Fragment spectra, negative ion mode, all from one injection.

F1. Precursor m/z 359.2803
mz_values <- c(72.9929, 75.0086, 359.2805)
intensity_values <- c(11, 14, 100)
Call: Likely formula C20H40O5 ([M-H]-, ion C20H39O5-). (p = 0.97).
Chance of each structure for C20H40O5 [M-H]-: O=C(O)C(O)C(O)CCCCCCCCCCCCCCCCCO (in silico) 8%; CCCCCCCCCCCCCCCCC(O)C(O)C(O)C(=O)O (in silico) 7%; none of these 85%
Peak assignments: m/z 359.2805 C20H39O5- precursor; m/z 75.0086 C2H3O3-; m/z 72.9929 C2HO3-

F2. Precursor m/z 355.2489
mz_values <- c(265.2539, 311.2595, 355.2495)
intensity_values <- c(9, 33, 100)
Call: Likely formula C20H36O5 ([M-H]-, ion C20H35O5-). (p = 0.98).
Peak assignments: m/z 355.2495 C20H35O5- precursor; m/z 311.2595 C19H35O3-; m/z 265.2539 C18H33O-

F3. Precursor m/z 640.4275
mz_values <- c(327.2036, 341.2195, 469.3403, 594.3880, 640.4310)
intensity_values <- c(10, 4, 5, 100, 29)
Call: Unassigned.

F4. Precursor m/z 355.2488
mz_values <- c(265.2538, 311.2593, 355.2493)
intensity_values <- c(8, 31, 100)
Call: Likely formula C20H36O5 ([M-H]-, ion C20H35O5-). (p = 0.98).
Peak assignments: m/z 355.2493 C20H35O5- precursor; m/z 311.2593 C19H35O3-; m/z 265.2538 C18H33O-

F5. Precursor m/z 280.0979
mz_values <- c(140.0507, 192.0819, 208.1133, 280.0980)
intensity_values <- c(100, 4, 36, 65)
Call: Likely formula C17H15NO3 ([M-H]-, ion C17H14NO3-). (p = 0.96).
Chance of each structure for C17H15NO3 [M-H]-: CC(C)=C1C(=O)OC(=O)C1=Cc1cn(C)c2ccccc12 8%; 3-(1,2-dimethylindol-3-yl)-4-prop-1-enylfuran-2,5-dione, CC=CC1=C(c2c(C)n(C)c3ccccc23)C(=O)OC1=O 5%; none of these 87%
Peak assignments: m/z 280.0980 C17H14NO3- precursor; m/z 208.1133 C15H14N-; m/z 192.0819 C14H10N-; m/z 140.0507 C10H6N-
